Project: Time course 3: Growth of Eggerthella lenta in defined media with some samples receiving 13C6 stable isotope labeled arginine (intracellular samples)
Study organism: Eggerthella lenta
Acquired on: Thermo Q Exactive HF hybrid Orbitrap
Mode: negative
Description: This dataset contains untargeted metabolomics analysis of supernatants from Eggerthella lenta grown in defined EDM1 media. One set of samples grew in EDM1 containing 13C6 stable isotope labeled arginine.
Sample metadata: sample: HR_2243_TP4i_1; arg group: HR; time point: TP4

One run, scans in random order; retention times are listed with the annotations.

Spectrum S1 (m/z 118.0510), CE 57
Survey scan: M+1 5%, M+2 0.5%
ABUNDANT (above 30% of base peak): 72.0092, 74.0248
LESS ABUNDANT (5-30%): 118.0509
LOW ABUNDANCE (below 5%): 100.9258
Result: [M-H]- of C4H9NO3: threonine, CC(O)C(N)C(=O)O. Class: Carboxylic acids and derivatives. (p = 0.93). tR 8.2 min.
Peaks: m/z 72.0092 C2H2NO2- (loss of C2H6O); m/z 74.0248 C2H4NO2- glycinate; m/z 118.0509 precursor
Possible structures for C4H9NO3 [M-H]- (probability): threonine, CC(O)C(N)C(=O)O 93%; not listed 7%

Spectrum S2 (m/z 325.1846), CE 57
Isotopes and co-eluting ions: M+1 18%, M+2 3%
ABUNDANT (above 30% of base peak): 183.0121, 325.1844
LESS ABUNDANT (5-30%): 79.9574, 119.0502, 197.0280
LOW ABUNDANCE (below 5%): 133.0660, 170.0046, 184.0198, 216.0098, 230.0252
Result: Likely formula C18H30O3S ([M-H]-, ion C18H29O3S-). (p = 0.97). tR 1.1 min.
Peaks: m/z 119.0502 C8H7O-; m/z 133.0660 C9H9O-; m/z 183.0121 C8H7O3S-; m/z 197.0280 C9H9O3S-; m/z 325.1844 precursor
Possible structures for C18H30O3S [M-H]- (probability): 4-dodecan-3-ylbenzenesulfonic acid, CCCCCCCCCC(CC)c1ccc(S(=O)(=O)O)cc1 14%; 2-dodecan-3-ylbenzenesulfonic acid, CCCCCCCCCC(CC)c1ccccc1S(=O)(=O)O 5%; 4-dodecan-2-ylbenzenesulfonic acid, CCCCCCCCCCC(C)c1ccc(S(=O)(=O)O)cc1 5%; not listed 76%

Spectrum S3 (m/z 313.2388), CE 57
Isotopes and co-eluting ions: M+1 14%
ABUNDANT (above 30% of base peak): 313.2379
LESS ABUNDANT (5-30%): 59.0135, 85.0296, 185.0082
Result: Composition C18H33O4-; not identified further. (p = 0.99). tR 1.1 min.
Peaks: m/z 59.0135 C2H3O2-; m/z 85.0296 C4H5O2-; m/z 313.2379 precursor

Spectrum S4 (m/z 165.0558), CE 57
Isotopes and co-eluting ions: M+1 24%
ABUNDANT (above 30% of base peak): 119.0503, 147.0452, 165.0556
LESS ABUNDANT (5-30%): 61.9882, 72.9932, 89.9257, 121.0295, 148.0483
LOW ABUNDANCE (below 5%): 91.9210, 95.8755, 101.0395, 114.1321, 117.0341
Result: Composition C9H9O3-; not identified further. (p = 1.00). tR 1.9 min.
Peaks: m/z 72.9932 C2HO3- (loss of C7H8); m/z 101.0395 C8H5- (loss of CH2O2 + H2O); m/z 119.0503 C8H7O- (loss of CH2O2); m/z 121.0295 C7H5O2- (loss of C2H4O); m/z 147.0452 C9H7O2- (loss of H2O); m/z 165.0556 precursor

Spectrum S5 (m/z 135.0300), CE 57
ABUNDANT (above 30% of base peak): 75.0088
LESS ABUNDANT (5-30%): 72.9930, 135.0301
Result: Composition C4H7O5-; not identified further. (p = 1.00). tR 9.6 min.
Peaks: m/z 72.9930 C2HO3- (loss of C2H6O2); m/z 75.0088 C2H3O3- (loss of C2H4O2); m/z 135.0301 precursor

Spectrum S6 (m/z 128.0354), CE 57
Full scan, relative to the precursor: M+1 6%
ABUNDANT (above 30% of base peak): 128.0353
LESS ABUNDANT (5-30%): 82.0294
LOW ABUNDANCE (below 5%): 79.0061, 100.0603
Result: Composition C5H6NO3-; not identified further. (p = 1.00). tR 4.8 min.
Peaks: m/z 79.0061 C4HNO-•; m/z 82.0294 C4H4NO- (loss of CH2O2); m/z 128.0353 precursor

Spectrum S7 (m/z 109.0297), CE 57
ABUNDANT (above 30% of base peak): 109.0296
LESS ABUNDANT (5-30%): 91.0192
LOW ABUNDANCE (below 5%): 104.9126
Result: Likely formula C6H6O2 ([M-H]-, ion C6H5O2-). (p = 0.92). tR 1.2 min.
Possible structures for C6H6O2 [M-H]- (probability): Catechol, Oc1ccccc1O 15%; 5-hydroxycyclohexa-2,4-dien-1-one, O=C1C=CC=C(O)C1 3%; not listed 82%

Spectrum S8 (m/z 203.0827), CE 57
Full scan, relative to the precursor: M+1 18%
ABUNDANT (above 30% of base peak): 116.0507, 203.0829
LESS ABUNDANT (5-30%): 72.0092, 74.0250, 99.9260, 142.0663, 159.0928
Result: Neutral formula C11H12N2O2 ([M-H]-); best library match Tryptophan, SMILES NC(Cc1c[nH]c2ccccc12)C(=O)O. tR 6.8 min.
Peaks: m/z 72.0092 C2H2NO2-; m/z 74.0250 C2H4NO2- glycinate; m/z 116.0507 C8H6N- from *c1c[nH]c2ccccc12; m/z 142.0663 C10H8N- (loss of CH3NO2); m/z 159.0928 C10H11N2- (loss of CO2); m/z 203.0829 precursor

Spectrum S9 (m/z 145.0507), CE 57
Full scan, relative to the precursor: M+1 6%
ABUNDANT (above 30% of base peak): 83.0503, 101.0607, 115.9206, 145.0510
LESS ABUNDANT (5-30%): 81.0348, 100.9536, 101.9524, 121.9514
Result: Composition C6H9O4-; not identified further. (p = 1.00). tR 2.0 min.
Peaks: m/z 81.0348 C5H5O- (loss of CH2O2 + H2O); m/z 83.0503 C5H7O- (loss of CH2O3); m/z 101.0607 C5H9O2- (loss of CO2); m/z 145.0510 precursor
